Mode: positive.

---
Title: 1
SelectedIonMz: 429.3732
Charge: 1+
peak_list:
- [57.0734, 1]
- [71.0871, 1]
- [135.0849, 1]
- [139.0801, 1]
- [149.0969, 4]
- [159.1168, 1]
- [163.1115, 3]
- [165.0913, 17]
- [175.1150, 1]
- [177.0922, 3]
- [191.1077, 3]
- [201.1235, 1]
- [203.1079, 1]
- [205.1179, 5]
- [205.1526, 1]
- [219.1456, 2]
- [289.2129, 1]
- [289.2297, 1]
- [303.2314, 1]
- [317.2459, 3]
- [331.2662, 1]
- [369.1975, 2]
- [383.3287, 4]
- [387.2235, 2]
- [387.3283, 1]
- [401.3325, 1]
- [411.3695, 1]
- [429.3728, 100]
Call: The ion is C29H49O2+. Confidence 0.96. Elutes at 363 s.
Assigned peaks: m/z 149.0969 C10H13O+; m/z 159.1168 C12H15+; m/z 163.1115 C11H15O+; m/z 165.0913 C10H13O2+; m/z 177.0922 C11H13O2+; m/z 191.1077 C12H15O2+; m/z 203.1079 C13H15O2+; m/z 429.3728 precursor

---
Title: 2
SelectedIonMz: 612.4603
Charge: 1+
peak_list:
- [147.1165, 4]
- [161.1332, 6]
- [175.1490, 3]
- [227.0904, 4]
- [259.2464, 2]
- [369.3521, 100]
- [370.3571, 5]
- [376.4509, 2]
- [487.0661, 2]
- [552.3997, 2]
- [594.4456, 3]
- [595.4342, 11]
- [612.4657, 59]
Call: C38H62NO5+; most likely C38H58O5 as [M+NH4]+. No structure assigned. Class: Steroids and steroid derivatives. Confidence 0.91. Elutes at 368 s.
Assigned peaks: m/z 161.1332 C12H17+; m/z 369.3521 C27H45+; m/z 595.4342 C38H59O5+ (loss of NH3); m/z 612.4657 precursor
Possible structures for C38H58O5 [M+NH4]+ (probability): COc1cc(CC(=O)OC2CCC3(C)C(=CCC4C3CCC3(C)C(C(C)CCCC(C)C)CCC43)C2)cc(OC)c1OC (0.44); CCCCCCCCC1CCC2C3CC=C4CC(OC(=O)Cc5cc(OC)c(OC)c(OC)c5)CCC4(C)C3CCC12C (0.14); COc1cc(CCC(=O)OC2CCC3(C)C(=CCC4C3CCC3(C)C(C(C)CCCC(C)C)CCC43)C2)cc(OC)c1O (in silico) (0.03); not listed (0.39)

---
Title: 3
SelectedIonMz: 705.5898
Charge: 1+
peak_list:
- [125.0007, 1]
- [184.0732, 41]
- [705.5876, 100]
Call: Lipid: SM 34:0;O2 (C39H81N2O6P, [M+H]+). Elutes at 368 s.
Assigned peaks: m/z 184.0732 C5H15NO4P+; m/z 705.5876 precursor

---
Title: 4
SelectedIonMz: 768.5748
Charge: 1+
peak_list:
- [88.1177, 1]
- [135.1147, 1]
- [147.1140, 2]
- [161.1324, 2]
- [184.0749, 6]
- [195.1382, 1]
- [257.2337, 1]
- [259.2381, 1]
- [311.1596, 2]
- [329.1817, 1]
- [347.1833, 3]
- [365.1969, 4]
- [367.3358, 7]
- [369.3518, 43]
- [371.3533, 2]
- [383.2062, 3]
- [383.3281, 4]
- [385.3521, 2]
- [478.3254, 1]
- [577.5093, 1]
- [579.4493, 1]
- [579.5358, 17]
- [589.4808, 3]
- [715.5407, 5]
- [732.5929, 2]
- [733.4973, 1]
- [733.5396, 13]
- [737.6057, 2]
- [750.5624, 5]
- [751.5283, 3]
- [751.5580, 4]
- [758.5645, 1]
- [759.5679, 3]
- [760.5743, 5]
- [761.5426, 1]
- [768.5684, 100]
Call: phosphatidylglycerol (or its isomer BMP); PG 34:0; C40H79O10P; [M+NH4]+. Only the total of carbons and double bonds is known. Elutes at 372 s.
Assigned peaks: m/z 347.1833 C13H32O8P+; m/z 365.1969 C20H29O6+; m/z 367.3358 C27H43+; m/z 369.3518 C27H45+; m/z 383.2062 C20H31O7+; m/z 579.5358 C37H71O4+; m/z 733.5396 C40H78O9P+ (loss of H2O + NH3); m/z 750.5624 C40H81NO9P+ (loss of H2O); m/z 768.5684 precursor

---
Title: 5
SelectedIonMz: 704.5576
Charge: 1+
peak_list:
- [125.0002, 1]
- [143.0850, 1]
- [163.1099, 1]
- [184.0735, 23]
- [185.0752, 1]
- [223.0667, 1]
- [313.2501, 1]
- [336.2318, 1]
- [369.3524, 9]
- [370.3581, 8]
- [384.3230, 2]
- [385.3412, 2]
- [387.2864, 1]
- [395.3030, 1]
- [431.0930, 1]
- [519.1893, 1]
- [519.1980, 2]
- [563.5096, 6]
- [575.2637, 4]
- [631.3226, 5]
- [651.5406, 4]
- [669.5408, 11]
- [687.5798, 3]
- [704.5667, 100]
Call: Lipid: PC O-31:1 (C39H78NO7P, [M+H]+). Elutes at 396 s.
Assigned peaks: m/z 184.0735 C5H15NO4P+; m/z 369.3524 C27H45+; m/z 704.5667 precursor

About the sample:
Organism: Rattus norvegicus
Study design: Plasma metabolomics of high and low capacity running rats fed ad libitum or calorie restricted (40%) for one year. Animals were sampled fed or fasted. The aim is to link caloric restriction effects to intrinsic oxidative capacity.
Time: 52 weeks of diet
Feeding state: Fast
Method: reversed phase LC-QTOF
Genotype: high capacity runner
Treatment: ad libitum feeding
Material: plasma
Project: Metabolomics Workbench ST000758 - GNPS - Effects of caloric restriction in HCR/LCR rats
